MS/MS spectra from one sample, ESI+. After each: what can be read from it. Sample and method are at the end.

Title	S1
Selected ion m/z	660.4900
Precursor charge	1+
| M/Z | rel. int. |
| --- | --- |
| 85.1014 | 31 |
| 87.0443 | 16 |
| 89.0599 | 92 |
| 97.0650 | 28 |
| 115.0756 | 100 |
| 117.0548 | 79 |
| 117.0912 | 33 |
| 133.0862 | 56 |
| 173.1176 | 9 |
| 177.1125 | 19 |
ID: Ion C32H70NO12+, likely [M+NH4]+ of C32H66O12; structure open. Class: Organooxygen compounds. (p = 0.99). RT = 10.1 min.
Chance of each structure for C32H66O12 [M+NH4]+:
- CCCCCCCCCCOCCOCCOCCOCCOCCOCCOCCOCCOCCOCCOCCO: 0.30
- not listed: 0.70
Assigned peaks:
- 177.1125: C8H17O4+
- 173.1176: C9H17O3+
- 117.0912: C6H13O2+
- 117.0548: C5H9O3+
- 115.0756: C6H11O2+
- 97.0650: C6H9O+
- 89.0599: C4H9O2+
- 87.0443: C4H7O2+
- 85.1014: C6H13+

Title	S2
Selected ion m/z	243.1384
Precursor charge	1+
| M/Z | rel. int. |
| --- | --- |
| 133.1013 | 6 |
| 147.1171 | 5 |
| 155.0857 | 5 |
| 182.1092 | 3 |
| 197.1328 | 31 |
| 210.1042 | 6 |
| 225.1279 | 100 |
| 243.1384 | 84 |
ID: Ion formula C16H19O2+; adduct and structure open. May be an in-source fragment. (p = 1.00). RT = 10.1 min.
Assigned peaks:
- 243.1384: C16H19O2+ (precursor)
- 225.1279: C16H17O+ (H2O lost)
- 197.1328: C15H17+ (CH2O2 lost)
- 155.0857: C12H11+ (C4H8O2 lost)
- 147.1171: C11H15+ (C5H4O2 lost)

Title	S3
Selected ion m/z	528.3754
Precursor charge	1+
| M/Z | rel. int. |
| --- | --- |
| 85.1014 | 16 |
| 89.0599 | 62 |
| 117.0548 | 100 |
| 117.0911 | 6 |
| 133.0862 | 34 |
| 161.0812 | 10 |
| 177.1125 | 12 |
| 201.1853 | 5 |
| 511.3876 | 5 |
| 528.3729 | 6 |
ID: Ion C25H54NO10+, likely [M+NH4]+ of C25H50O10; structure open. (p = 0.97). RT = 10.1 min.
Chance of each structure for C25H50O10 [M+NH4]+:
- CCCCCCCCOCCOCCOCCOCCOCCOCCOCCOCC(=O)OC: 0.08
- CCCCCCCCOCCOCCOCCOCCOCCOCCOCCOCCC(=O)O: 0.06
- CCCCCCCCCCOCCOCCOCCOCCOCCOCCOCCOC(=O)O (in silico): 0.03
- not listed: 0.83
Assigned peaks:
- 528.3729: C25H54NO10+ (precursor)
- 201.1853: C12H25O2+
- 177.1125: C8H17O4+
- 161.0812: C7H13O4+
- 117.0911: C6H13O2+
- 117.0548: C5H9O3+
- 89.0599: C4H9O2+
- 85.1014: C6H13+

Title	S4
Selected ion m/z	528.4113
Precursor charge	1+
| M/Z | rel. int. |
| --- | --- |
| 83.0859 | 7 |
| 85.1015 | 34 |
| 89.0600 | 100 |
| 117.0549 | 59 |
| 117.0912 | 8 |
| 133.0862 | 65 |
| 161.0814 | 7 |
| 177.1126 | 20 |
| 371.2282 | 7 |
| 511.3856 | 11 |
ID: Ion C26H58NO9+, likely [M+NH4]+ of C26H54O9; structure open. Class: Organooxygen compounds. (p = 0.97). RT = 10.2 min.
Chance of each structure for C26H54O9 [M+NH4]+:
- CCCCCCCCCCOCCOCCOCCOCCOCCOCCOCCOCCO: 0.46
- CC(C)CCCCCCCOCCOCCOCCOCCOCCOCCOCCOCCO: 0.05
- not listed: 0.49
Assigned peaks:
- 511.3856: C26H55O9+ (NH3 lost)
- 371.2282: C16H35O9+
- 177.1126: C8H17O4+
- 161.0814: C7H13O4+
- 117.0912: C6H13O2+
- 117.0549: C5H9O3+
- 89.0600: C4H9O2+
- 85.1015: C6H13+
- 83.0859: C6H11+

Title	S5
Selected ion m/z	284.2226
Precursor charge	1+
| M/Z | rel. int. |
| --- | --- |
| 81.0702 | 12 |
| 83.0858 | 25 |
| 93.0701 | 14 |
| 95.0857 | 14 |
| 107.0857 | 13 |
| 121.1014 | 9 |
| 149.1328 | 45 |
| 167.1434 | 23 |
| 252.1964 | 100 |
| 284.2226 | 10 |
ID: Ion C16H30NO3+, likely [M+H]+ of C16H29NO3; structure open. Class: Carboxylic acids and derivatives. (p = 0.97). RT = 10.2 min.
Assigned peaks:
- 284.2226: C16H30NO3+ (precursor)
- 252.1964: C15H26NO2+ (CH4O lost)
- 167.1434: C11H19O+
- 149.1328: C11H17+
- 121.1014: C9H13+
- 107.0857: C8H11+
- 95.0857: C7H11+
- 93.0701: C7H9+
- 83.0858: C6H11+
- 81.0702: C6H9+

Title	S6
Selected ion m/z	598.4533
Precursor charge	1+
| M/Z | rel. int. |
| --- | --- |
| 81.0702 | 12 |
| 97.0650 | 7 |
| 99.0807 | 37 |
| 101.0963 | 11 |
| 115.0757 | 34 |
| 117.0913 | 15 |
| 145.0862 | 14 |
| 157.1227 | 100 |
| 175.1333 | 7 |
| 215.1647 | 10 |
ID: Ion C30H64NO10+, likely [M+NH4]+ of C30H60O10; structure open. Class: Organooxygen compounds. (p = 0.91). RT = 10.2 min.
Chance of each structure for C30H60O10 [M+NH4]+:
- C=CCOCC(C)OCC(C)OCC(C)OCC(C)OCC(C)OCC(C)OCC(C)OCC(C)OCC(C)O (in silico): 0.16
- C=CCOC(C)COC(C)COC(C)COC(C)COC(C)COC(C)COC(C)COC(C)COC(C)CO (in silico): 0.04
- 1,5,9,13,17,21,25,29,33,37-decaoxacyclotetracontane, C1COCCCOCCCOCCCOCCCOCCCOCCCOCCCOCCCOCCCOC1: 0.03
- not listed: 0.77
Assigned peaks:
- 215.1647: C12H23O3+
- 175.1333: C9H19O3+
- 157.1227: C9H17O2+
- 145.0862: C7H13O3+
- 117.0913: C6H13O2+
- 115.0757: C6H11O2+
- 101.0963: C6H13O+
- 99.0807: C6H11O+
- 97.0650: C6H9O+
- 81.0702: C6H9+

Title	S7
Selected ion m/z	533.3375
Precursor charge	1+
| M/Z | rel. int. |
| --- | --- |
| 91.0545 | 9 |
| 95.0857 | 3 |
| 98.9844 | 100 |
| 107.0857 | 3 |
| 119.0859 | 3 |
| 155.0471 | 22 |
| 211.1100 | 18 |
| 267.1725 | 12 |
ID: Ion formula C24H55O8P2+; adduct and structure open. Class: Organic phosphoric acids and derivatives. (p = 0.99). RT = 10.3 min.
Chance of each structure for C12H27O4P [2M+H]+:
- Tributyl phosphate, CCCCOP(=O)(OCCCC)OCCCC: 0.30
- Triisobutyl phosphate, CC(C)COP(=O)(OCC(C)C)OCC(C)C: 0.09
- not listed: 0.61
Assigned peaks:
- 267.1725: C12H28O4P+
- 211.1100: C8H20O4P+
- 155.0471: C4H12O4P+
- 98.9844: H4O4P+
- 91.0545: C7H7+

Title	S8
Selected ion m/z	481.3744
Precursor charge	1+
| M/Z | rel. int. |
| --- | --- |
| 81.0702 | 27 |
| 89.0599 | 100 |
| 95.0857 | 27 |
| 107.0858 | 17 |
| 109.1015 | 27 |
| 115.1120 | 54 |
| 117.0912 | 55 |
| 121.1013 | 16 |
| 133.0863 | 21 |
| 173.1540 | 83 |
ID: Ion C25H53O8+, likely [M+H]+ of C25H52O8; structure open. Class: Organooxygen compounds. (p = 0.92). RT = 10.3 min.
Chance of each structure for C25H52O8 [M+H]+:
- CCCCOCC(C)OCC(C)OCC(C)OCC(C)OCC(C)OCC(C)OCC(C)O: 0.14
- not listed: 0.86
Assigned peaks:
- 173.1540: C10H21O2+
- 121.1013: C9H13+
- 117.0912: C6H13O2+
- 115.1120: C7H15O+
- 109.1015: C8H13+
- 107.0858: C8H11+
- 95.0857: C7H11+
- 89.0599: C4H9O2+
- 81.0702: C6H9+

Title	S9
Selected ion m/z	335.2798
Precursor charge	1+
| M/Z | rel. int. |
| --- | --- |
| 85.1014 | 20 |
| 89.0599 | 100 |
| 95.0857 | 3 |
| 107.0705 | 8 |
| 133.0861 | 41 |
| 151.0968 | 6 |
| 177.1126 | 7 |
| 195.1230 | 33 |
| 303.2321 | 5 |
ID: Ion C18H39O5+, likely [M+H]+ of C18H38O5; structure open. Class: Organooxygen compounds. (p = 0.98). RT = 10.3 min.
Chance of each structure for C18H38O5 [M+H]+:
- 2-[2-[2-(2-decoxyethoxy)ethoxy]ethoxy]ethanol, CCCCCCCCCCOCCOCCOCCOCCO: 0.30
- 2-[2-[2-[2-(3-methylnonoxy)ethoxy]ethoxy]ethoxy]ethanol, CCCCCCC(C)CCOCCOCCOCCOCCO: 0.07
- 2-[2-[2-[2-(8-methylnonoxy)ethoxy]ethoxy]ethoxy]ethanol, CC(C)CCCCCCCOCCOCCOCCOCCO: 0.06
- 2-[2-[2-[2-(7-methylnonoxy)ethoxy]ethoxy]ethoxy]ethanol, CCC(C)CCCCCCOCCOCCOCCOCCO: 0.03
- not listed: 0.54
Assigned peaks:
- 195.1230: C8H19O5+
- 151.0968: C6H15O4+
- 107.0705: C4H11O3+
- 85.1014: C6H13+

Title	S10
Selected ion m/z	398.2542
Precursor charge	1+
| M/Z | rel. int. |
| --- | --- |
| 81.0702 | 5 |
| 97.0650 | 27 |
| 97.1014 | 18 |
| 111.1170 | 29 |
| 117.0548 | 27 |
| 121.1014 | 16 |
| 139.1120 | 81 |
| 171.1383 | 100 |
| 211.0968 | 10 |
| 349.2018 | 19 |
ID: Ion C21H36NO6+, likely [M+NH4]+ of C21H32O6; structure open. (p = 0.97). RT = 10.4 min.
Assigned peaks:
- 349.2018: C20H29O5+ (CH7NO lost)
- 211.0968: C11H15O4+
- 171.1383: C10H19O2+
- 139.1120: C9H15O+
- 121.1014: C9H13+
- 117.0548: C5H9O3+
- 111.1170: C8H15+
- 97.1014: C7H13+
- 97.0650: C6H9O+
- 81.0702: C6H9+

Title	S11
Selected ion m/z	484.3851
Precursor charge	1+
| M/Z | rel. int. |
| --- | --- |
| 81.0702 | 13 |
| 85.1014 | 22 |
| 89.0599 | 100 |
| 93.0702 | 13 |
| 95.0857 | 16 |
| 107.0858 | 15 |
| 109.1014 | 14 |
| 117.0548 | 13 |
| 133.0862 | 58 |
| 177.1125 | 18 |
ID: Ion C24H54NO8+, likely [M+NH4]+ of C24H50O8; structure open. Class: Organooxygen compounds. (p = 0.94). RT = 10.4 min.
Chance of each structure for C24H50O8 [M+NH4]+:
- CCCCCCCCCCOCCOCCOCCOCCOCCOCCOCCO: 0.50
- not listed: 0.50
Assigned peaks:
- 177.1125: C8H17O4+
- 117.0548: C5H9O3+
- 109.1014: C8H13+
- 107.0858: C8H11+
- 95.0857: C7H11+
- 93.0702: C7H9+
- 89.0599: C4H9O2+
- 85.1014: C6H13+
- 81.0702: C6H9+

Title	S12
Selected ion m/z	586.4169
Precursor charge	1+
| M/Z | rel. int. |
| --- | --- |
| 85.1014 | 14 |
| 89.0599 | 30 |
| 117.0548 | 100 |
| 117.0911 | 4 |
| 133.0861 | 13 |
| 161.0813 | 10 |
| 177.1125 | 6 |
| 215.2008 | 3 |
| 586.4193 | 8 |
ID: Ion C28H60NO11+, likely [M+NH4]+ of C28H56O11; structure open. Class: Carboxylic acids and derivatives. (p = 0.98). RT = 10.4 min.
Chance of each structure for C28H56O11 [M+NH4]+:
- CCCCCCCCCOCCOCCOCCOCCOCCOCCOCCOCCOCC(=O)OC (in silico): 0.22
- not listed: 0.78
Assigned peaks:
- 586.4193: C28H60NO11+ (precursor)
- 177.1125: C8H17O4+
- 161.0813: C7H13O4+
- 117.0911: C6H13O2+
- 117.0548: C5H9O3+
- 89.0599: C4H9O2+
- 85.1014: C6H13+

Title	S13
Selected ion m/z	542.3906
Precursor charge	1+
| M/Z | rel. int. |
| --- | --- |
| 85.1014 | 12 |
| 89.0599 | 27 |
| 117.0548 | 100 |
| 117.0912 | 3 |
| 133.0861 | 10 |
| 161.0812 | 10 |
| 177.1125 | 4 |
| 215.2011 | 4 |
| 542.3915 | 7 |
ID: Ion C26H56NO10+, likely [M+NH4]+ of C26H52O10; structure open. Class: Carboxylic acids and derivatives. (p = 0.99). RT = 10.4 min.
Chance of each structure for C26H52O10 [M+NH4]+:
- CCCCCCCCCOCCOCCOCCOCCOCCOCCOCCOCC(=O)OC (in silico): 0.22
- not listed: 0.78
Assigned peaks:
- 542.3915: C26H56NO10+ (precursor)
- 177.1125: C8H17O4+
- 161.0812: C7H13O4+
- 117.0548: C5H9O3+
- 89.0599: C4H9O2+
- 85.1014: C6H13+

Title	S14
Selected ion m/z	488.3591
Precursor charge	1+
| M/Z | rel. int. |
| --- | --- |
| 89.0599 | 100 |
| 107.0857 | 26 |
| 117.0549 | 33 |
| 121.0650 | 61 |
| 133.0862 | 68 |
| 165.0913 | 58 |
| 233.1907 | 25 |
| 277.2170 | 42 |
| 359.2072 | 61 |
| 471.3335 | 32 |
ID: Ion formula C26H50NO7+; adduct and structure open. Class: Benzene and substituted derivatives. (p = 1.00). RT = 10.4 min.
Assigned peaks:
- 471.3335: C26H47O7+ (NH3 lost)
- 359.2072: C18H31O7+
- 233.1907: C16H25O+
- 165.0913: C10H13O2+
- 121.0650: C8H9O+
- 117.0549: C5H9O3+
- 107.0857: C8H11+

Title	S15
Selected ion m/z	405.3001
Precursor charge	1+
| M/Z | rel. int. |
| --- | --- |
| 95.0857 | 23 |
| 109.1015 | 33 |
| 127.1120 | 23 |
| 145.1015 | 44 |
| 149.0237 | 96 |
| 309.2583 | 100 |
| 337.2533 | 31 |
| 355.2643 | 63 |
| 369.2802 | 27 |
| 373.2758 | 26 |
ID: C25H40O4, [M+H]+: methyl (3alpha)-3-hydroxy-12-oxocholan-24-oate or an isomer (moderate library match). COC(=O)CCC(C)C1CCC2C3CCC4CC(O)CCC4(C)C3CC(=O)C12C. (Steroids and steroid derivatives). RT = 10.5 min.
Assigned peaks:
- 369.2802: C25H37O2+ (2 H2O lost)
- 355.2643: C24H35O2+ (CH6O2 lost)
- 337.2533: C24H33O+ (CH8O3 lost)
- 309.2583: C23H33+ (C2H8O4 lost)
- 145.1015: C11H13+
- 109.1015: C8H13+
- 95.0857: C7H11+

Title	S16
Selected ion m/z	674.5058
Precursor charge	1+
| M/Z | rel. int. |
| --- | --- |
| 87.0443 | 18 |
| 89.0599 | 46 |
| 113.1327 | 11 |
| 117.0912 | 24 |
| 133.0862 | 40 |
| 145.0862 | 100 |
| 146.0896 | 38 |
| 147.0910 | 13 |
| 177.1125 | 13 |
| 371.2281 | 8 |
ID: Ion C33H72NO12+, likely [M+NH4]+ of C33H68O12; structure open. Class: Organooxygen compounds. (p = 0.98). RT = 10.5 min.
Chance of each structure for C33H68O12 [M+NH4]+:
- CCCCCCCCOCC(C)OCC(C)OCC(C)OCCOCCOCCOCCOCCOCCOCCOCCO (in silico): 0.10
- not listed: 0.90
Assigned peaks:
- 371.2281: C16H35O9+
- 177.1125: C8H17O4+
- 145.0862: C7H13O3+
- 117.0912: C6H13O2+
- 113.1327: C8H17+
- 89.0599: C4H9O2+
- 87.0443: C4H7O2+

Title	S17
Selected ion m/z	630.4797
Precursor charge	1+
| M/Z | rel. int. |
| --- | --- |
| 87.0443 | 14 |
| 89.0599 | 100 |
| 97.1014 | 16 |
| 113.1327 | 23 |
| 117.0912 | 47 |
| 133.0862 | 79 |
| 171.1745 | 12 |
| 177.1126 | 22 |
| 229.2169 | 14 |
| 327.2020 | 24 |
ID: Ion C31H68NO11+, likely [M+NH4]+ of C31H64O11; structure open. Class: Organooxygen compounds. (p = 0.99). RT = 10.5 min.
Chance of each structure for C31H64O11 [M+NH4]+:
- CCCCCCCCOCC(C)OCC(C)OCC(C)OCCOCCOCCOCCOCCOCCOCCO (in silico): 0.17
- CCCCCCCCCCCOCCOCCOCCOCCOCCOCCOCCOCCOCCOCCO: 0.04
- not listed: 0.79
Assigned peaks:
- 327.2020: C14H31O8+
- 229.2169: C14H29O2+
- 177.1126: C8H17O4+
- 171.1745: C11H23O+
- 117.0912: C6H13O2+
- 113.1327: C8H17+
- 97.1014: C7H13+
- 89.0599: C4H9O2+
- 87.0443: C4H7O2+

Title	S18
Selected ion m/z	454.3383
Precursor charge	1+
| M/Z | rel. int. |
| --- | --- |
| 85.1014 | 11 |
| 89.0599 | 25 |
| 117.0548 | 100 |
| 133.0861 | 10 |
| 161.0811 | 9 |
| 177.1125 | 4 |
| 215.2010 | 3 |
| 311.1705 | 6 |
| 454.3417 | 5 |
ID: Ion C22H48NO8+, likely [M+NH4]+ of C22H44O8; structure open. Class: Carboxylic acids and derivatives. (p = 0.99). RT = 10.5 min.
Chance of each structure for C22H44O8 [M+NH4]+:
- CCCCCCCCCOCCOCCOCCOCCOCCOCC(=O)OC (in silico): 0.22
- not listed: 0.78
Assigned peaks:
- 454.3417: C22H48NO8+ (precursor)
- 311.1705: C13H27O8+
- 161.0811: C7H13O4+
- 117.0548: C5H9O3+
- 89.0599: C4H9O2+
- 85.1014: C6H13+

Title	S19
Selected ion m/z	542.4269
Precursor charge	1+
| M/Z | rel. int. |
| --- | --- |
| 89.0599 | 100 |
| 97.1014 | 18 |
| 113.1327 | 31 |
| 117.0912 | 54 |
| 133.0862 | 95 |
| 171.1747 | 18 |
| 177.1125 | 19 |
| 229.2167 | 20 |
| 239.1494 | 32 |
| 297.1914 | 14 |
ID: Ion C27H60NO9+, likely [M+NH4]+ of C27H56O9; structure open. Class: Organooxygen compounds. (p = 0.99). RT = 10.5 min.
Chance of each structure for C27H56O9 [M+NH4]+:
- CCCCCCCCOCC(C)OCC(C)OCC(C)OCCOCCOCCOCCOCCO (in silico): 0.14
- not listed: 0.86
Assigned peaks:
- 297.1914: C13H29O7+
- 239.1494: C10H23O6+
- 229.2167: C14H29O2+
- 177.1125: C8H17O4+
- 171.1747: C11H23O+
- 117.0912: C6H13O2+
- 113.1327: C8H17+
- 97.1014: C7H13+
- 89.0599: C4H9O2+

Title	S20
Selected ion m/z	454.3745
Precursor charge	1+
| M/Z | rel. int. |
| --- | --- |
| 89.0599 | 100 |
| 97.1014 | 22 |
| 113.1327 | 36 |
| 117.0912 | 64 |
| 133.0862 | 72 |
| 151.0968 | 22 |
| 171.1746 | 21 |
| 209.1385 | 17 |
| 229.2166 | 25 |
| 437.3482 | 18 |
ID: Ion C23H52NO7+, likely [M+NH4]+ of C23H48O7; structure open. Class: Organooxygen compounds. (p = 0.99). RT = 10.5 min.
Chance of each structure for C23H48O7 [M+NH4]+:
- CCCCCCCCOCC(C)OCC(C)OCC(C)OCCOCCOCCO (in silico): 0.19
- not listed: 0.81
Assigned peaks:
- 437.3482: C23H49O7+ (NH3 lost)
- 229.2166: C14H29O2+
- 209.1385: C9H21O5+
- 171.1746: C11H23O+
- 151.0968: C6H15O4+
- 117.0912: C6H13O2+
- 113.1327: C8H17+
- 97.1014: C7H13+
- 89.0599: C4H9O2+

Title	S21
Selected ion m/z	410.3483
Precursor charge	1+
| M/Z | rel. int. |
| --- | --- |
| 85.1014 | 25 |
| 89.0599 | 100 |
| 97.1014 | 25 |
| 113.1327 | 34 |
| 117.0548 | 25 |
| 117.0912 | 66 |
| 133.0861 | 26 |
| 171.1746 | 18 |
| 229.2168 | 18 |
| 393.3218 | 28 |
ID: Ion C21H48NO6+, likely [M+NH4]+ of C21H44O6; structure open. Class: Organooxygen compounds. (p = 0.99). RT = 10.6 min.
Chance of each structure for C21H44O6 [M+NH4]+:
- CCCCCCCCOCC(C)OCC(C)OCC(C)OCCOCCO (in silico): 0.10
- not listed: 0.90
Assigned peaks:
- 393.3218: C21H45O6+ (NH3 lost)
- 171.1746: C11H23O+
- 117.0912: C6H13O2+
- 117.0548: C5H9O3+
- 113.1327: C8H17+
- 97.1014: C7H13+
- 85.1014: C6H13+

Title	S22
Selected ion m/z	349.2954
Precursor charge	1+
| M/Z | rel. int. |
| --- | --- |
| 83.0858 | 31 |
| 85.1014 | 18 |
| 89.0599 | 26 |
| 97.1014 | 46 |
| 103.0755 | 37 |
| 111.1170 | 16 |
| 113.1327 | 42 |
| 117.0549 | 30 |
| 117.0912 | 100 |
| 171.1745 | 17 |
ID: Ion C19H41O5+, likely [M+H]+ of C19H40O5; structure open. Class: Organooxygen compounds. (p = 0.98). RT = 10.6 min.
Chance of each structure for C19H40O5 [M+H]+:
- CCCCCCCCOCC(C)OCC(C)OCC(C)OCCO (in silico): 0.10
- not listed: 0.90
Assigned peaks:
- 171.1745: C11H23O+
- 117.0912: C6H13O2+
- 117.0549: C5H9O3+
- 113.1327: C8H17+
- 111.1170: C8H15+
- 103.0755: C5H11O2+
- 97.1014: C7H13+
- 85.1014: C6H13+
- 83.0858: C6H11+

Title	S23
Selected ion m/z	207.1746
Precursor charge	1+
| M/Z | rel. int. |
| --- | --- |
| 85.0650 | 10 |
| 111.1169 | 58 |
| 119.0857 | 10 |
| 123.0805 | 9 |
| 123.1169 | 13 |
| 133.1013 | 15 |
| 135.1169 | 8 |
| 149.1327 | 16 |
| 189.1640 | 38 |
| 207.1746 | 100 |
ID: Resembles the [M+H-2H2O]+ spectrum of 12-Hydroxy lauric acid (O=C(O)CCCCCCCCCCCO, m/z 181.1587); the precursor differs by +C2H2. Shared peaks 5, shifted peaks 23. That gives C14H23O+. Reads as C2H2 more (two carbons and a double bond). Treat the relationship as a lead only. RT = 10.6 min.
Assigned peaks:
- 207.1746: C14H23O+ (precursor)
- 189.1640: C14H21+ (H2O lost)
- 149.1327: C11H17+ (C3H6O lost)
- 135.1169: C10H15+ (C4H8O lost)
- 123.1169: C9H15+ (C5H8O lost)
- 123.0805: C8H11O+ (C6H12 lost)
- 119.0857: C9H11+ (C5H12O lost)
- 111.1169: C8H15+ (C6H8O lost)
- 85.0650: C5H9O+

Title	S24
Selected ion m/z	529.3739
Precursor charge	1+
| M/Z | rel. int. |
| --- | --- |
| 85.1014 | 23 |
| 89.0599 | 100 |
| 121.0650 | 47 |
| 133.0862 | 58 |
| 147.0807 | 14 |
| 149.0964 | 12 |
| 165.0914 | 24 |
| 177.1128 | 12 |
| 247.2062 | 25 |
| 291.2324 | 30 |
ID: Ion formula C29H53O8+; adduct and structure open. (p = 0.99). RT = 10.7 min.
Assigned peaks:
- 291.2324: C19H31O2+
- 247.2062: C17H27O+
- 165.0914: C10H13O2+
- 149.0964: C10H13O+
- 147.0807: C10H11O+
- 121.0650: C8H9O+
- 85.1014: C6H13+

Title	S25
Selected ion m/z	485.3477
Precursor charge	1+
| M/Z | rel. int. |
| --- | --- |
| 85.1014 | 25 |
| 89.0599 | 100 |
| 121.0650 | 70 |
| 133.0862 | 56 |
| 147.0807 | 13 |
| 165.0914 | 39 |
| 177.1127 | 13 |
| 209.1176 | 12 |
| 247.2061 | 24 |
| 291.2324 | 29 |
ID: Ion formula C27H49O7+; adduct and structure open. Class: Benzene and substituted derivatives. (p = 0.98). RT = 10.7 min.
Assigned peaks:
- 291.2324: C19H31O2+
- 247.2061: C17H27O+
- 209.1176: C12H17O3+
- 165.0914: C10H13O2+
- 147.0807: C10H11O+
- 121.0650: C8H9O+
- 85.1014: C6H13+

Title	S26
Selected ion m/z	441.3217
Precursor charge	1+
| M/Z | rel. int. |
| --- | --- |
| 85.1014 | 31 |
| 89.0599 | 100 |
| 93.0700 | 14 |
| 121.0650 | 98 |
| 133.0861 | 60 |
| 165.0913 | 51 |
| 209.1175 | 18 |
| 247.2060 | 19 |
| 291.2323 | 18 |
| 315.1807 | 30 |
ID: Ion formula C25H45O6+; adduct and structure open. Class: Benzene and substituted derivatives. (p = 0.99). RT = 10.7 min.
Assigned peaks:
- 315.1807: C16H27O6+
- 291.2323: C19H31O2+
- 247.2060: C17H27O+
- 209.1175: C12H17O3+
- 165.0913: C10H13O2+
- 121.0650: C8H9O+
- 93.0700: C7H9+
- 85.1014: C6H13+

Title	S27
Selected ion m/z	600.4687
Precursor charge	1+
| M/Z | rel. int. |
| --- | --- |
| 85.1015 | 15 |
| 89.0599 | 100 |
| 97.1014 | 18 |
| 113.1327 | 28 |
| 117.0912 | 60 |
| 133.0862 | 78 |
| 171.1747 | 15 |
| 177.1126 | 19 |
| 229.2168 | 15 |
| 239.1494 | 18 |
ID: Ion C30H66NO10+, likely [M+NH4]+ of C30H62O10; structure open. Class: Organooxygen compounds. (p = 0.99). RT = 10.7 min.
Chance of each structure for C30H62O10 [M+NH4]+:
- CCCCCCCCOCC(C)OCC(C)OCC(C)OCC(C)OCCOCCOCCOCCOCCO (in silico): 0.21
- not listed: 0.79
Assigned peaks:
- 239.1494: C10H23O6+
- 229.2168: C14H29O2+
- 177.1126: C8H17O4+
- 171.1747: C11H23O+
- 117.0912: C6H13O2+
- 113.1327: C8H17+
- 97.1014: C7H13+
- 89.0599: C4H9O2+
- 85.1015: C6H13+

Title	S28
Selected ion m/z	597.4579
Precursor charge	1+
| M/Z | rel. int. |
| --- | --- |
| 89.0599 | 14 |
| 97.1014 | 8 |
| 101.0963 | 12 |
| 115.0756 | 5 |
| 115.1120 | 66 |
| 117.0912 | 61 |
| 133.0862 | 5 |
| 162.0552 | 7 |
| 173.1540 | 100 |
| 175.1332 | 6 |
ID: Ion C31H65O10+, likely [M+H]+ of C31H64O10; structure open. Class: Organooxygen compounds. (p = 0.93). RT = 10.8 min.
Chance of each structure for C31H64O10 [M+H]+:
- CCCCOCC(C)OCC(C)OCC(C)OCC(C)OCC(C)OCC(C)OCC(C)OCC(C)OCC(C)O: 0.18
- CCCCOC(C)COC(C)COC(C)COC(C)COC(C)COC(C)COC(C)COC(C)COC(C)CO: 0.11
- not listed: 0.71
Assigned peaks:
- 175.1332: C9H19O3+
- 173.1540: C10H21O2+
- 117.0912: C6H13O2+
- 115.1120: C7H15O+
- 115.0756: C6H11O2+
- 101.0963: C6H13O+
- 97.1014: C7H13+
- 89.0599: C4H9O2+

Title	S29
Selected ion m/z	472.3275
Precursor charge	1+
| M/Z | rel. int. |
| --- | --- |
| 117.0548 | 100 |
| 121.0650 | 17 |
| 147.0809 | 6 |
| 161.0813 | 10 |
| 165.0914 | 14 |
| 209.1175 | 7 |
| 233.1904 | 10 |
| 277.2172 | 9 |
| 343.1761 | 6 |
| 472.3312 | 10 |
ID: Ion C25H46NO7+, likely [M+NH4]+ of C25H42O7; structure open. (p = 0.95). RT = 10.8 min.
Assigned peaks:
- 472.3312: C25H46NO7+ (precursor)
- 343.1761: C17H27O7+
- 277.2172: C18H29O2+
- 233.1904: C16H25O+
- 209.1175: C12H17O3+
- 165.0914: C10H13O2+
- 161.0813: C7H13O4+
- 147.0809: C10H11O+
- 121.0650: C8H9O+
- 117.0548: C5H9O3+

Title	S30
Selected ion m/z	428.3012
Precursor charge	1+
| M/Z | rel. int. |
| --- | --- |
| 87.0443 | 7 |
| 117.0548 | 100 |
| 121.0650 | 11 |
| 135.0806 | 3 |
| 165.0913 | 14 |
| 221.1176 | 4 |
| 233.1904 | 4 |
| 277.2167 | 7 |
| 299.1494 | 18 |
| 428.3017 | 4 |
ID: Ion C23H42NO6+, likely [M+NH4]+ of C23H38O6; structure open. Class: Benzene and substituted derivatives. (p = 0.99). RT = 10.8 min.
Chance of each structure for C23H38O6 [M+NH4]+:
- COC(=O)COCCOCCOCCOc1ccc(C(C)(C)CC(C)(C)C)cc1 (in silico): 0.20
- CCCCCCCCc1ccc(OCCOCCOCCOCC(=O)OC)cc1: 0.04
- not listed: 0.76
Assigned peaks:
- 428.3017: C23H42NO6+ (precursor)
- 299.1494: C15H23O6+
- 277.2167: C18H29O2+
- 233.1904: C16H25O+
- 221.1176: C13H17O3+
- 165.0913: C10H13O2+
- 121.0650: C8H9O+
- 117.0548: C5H9O3+
- 87.0443: C4H7O2+

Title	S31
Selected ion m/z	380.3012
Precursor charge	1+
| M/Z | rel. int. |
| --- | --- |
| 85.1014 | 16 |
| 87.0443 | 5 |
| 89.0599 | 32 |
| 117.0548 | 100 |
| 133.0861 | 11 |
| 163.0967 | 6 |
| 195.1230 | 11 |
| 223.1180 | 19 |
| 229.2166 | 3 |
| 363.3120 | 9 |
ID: Ion C19H42NO6+, likely [M+NH4]+ of C19H38O6; structure open. (p = 0.99). RT = 10.8 min.
Chance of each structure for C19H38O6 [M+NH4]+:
- methyl 2-[2-[2-(2-decoxyethoxy)ethoxy]ethoxy]acetate, CCCCCCCCCCOCCOCCOCCOCC(=O)OC: 0.46
- not listed: 0.54
Assigned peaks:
- 223.1180: C9H19O6+
- 195.1230: C8H19O5+
- 163.0967: C7H15O4+
- 117.0548: C5H9O3+
- 89.0599: C4H9O2+
- 87.0443: C4H7O2+
- 85.1014: C6H13+

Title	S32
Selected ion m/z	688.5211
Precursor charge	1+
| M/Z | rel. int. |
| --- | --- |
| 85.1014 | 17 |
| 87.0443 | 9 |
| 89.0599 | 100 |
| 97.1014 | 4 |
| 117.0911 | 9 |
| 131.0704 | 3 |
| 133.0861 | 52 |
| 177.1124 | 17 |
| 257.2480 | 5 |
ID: Level 3: related to the [M+NH4]+ ion of Polidocanol, CCCCCCCCCCCCOCCOCCOCCOCCOCCOCCOCCOCCOCCO, with +C4H8O2 (+88.0524 Da). (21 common, 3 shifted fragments) Ion C34H74NO12+, neutral C34H70O12. Treat the relationship as a lead only. RT = 10.8 min.
Assigned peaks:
- 257.2480: C16H33O2+
- 177.1124: C8H17O4+
- 131.0704: C6H11O3+
- 117.0911: C6H13O2+
- 97.1014: C7H13+
- 89.0599: C4H9O2+
- 87.0443: C4H7O2+
- 85.1014: C6H13+

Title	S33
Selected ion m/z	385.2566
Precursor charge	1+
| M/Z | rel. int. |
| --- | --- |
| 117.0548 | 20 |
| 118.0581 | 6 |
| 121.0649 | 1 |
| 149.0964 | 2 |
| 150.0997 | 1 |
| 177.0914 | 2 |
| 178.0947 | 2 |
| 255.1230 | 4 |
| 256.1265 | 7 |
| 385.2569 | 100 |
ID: Ion C19H38NaO6+, likely [M+Na]+ of C19H38O6; structure open. Another ion of the same compound would help confirm this. (p = 0.93). RT = 10.8 min.
Assigned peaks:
- 385.2569: C19H38NaO6+ (precursor)
- 177.0914: C11H13O2+
- 149.0964: C10H13O+
- 121.0649: C8H9O+
- 117.0548: C5H9O3+

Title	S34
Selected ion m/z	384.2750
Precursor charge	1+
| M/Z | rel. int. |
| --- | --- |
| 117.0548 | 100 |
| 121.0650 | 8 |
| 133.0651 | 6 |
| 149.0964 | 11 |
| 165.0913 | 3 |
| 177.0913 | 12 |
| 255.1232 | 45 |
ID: Ion formula C21H38NO5+; adduct and structure open. Class: Benzene and substituted derivatives. (p = 1.00). RT = 10.8 min.
Assigned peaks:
- 255.1232: C13H19O5+
- 177.0913: C11H13O2+
- 149.0964: C10H13O+
- 133.0651: C9H9O+
- 121.0650: C8H9O+
- 117.0548: C5H9O3+

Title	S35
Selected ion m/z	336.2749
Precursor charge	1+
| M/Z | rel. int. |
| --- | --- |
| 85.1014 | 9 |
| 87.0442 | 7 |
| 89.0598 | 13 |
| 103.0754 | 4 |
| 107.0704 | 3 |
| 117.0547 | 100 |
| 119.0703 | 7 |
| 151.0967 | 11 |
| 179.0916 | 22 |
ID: Ion C17H38NO5+, likely [M+NH4]+ of C17H34O5; structure open. (p = 0.98). RT = 10.8 min.
Chance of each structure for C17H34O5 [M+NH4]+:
- methyl 2-[2-(2-decoxyethoxy)ethoxy]acetate, CCCCCCCCCCOCCOCCOCC(=O)OC: 0.22
- not listed: 0.78
Assigned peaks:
- 179.0916: C7H15O5+
- 151.0967: C6H15O4+
- 119.0703: C5H11O3+
- 117.0547: C5H9O3+
- 87.0442: C4H7O2+
- 85.1014: C6H13+

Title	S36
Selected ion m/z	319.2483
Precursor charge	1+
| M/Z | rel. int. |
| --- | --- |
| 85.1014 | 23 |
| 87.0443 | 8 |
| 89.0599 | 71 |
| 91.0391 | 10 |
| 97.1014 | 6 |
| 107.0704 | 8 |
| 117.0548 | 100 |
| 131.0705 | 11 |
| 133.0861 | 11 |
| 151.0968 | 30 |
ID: Ion formula probably C17H35O5+. (p = 0.63). RT = 10.8 min.
Assigned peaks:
- 151.0968: C6H15O4+
- 131.0705: C6H11O3+
- 117.0548: C5H9O3+
- 107.0704: C4H11O3+
- 97.1014: C7H13+
- 91.0391: C3H7O3+
- 87.0443: C4H7O2+
- 85.1014: C6H13+

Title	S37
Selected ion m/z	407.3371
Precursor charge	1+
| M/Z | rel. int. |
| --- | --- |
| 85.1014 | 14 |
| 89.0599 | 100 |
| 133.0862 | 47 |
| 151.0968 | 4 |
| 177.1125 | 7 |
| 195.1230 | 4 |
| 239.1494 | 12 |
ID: Formula C22H46O6, ion [M+H]+. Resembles Laureth-5 (CCCCCCCCCCCCOCCOCCOCCOCCOCCO) but not peak for peak; possibly an isomer. The spectrum does not place double bonds or branches. Compound class: Organic oxygen compounds > Organooxygen compounds. RT = 10.9 min.
Assigned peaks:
- 239.1494: C10H23O6+
- 195.1230: C8H19O5+
- 151.0968: C6H15O4+
- 85.1014: C6H13+

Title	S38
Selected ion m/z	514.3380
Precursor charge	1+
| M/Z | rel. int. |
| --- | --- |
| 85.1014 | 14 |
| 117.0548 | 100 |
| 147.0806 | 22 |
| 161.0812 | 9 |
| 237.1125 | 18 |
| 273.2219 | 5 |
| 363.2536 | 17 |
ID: Ion formula C27H48NO8+; adduct and structure open. (p = 0.99). RT = 11.0 min.
Assigned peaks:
- 363.2536: C22H35O4+
- 273.2219: C19H29O+
- 237.1125: C13H17O4+
- 161.0812: C7H13O4+
- 147.0806: C10H11O+
- 117.0548: C5H9O3+
- 85.1014: C6H13+

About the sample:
Source given for the study: environmental samples
Mass spectrometer: Q Exactive
Material: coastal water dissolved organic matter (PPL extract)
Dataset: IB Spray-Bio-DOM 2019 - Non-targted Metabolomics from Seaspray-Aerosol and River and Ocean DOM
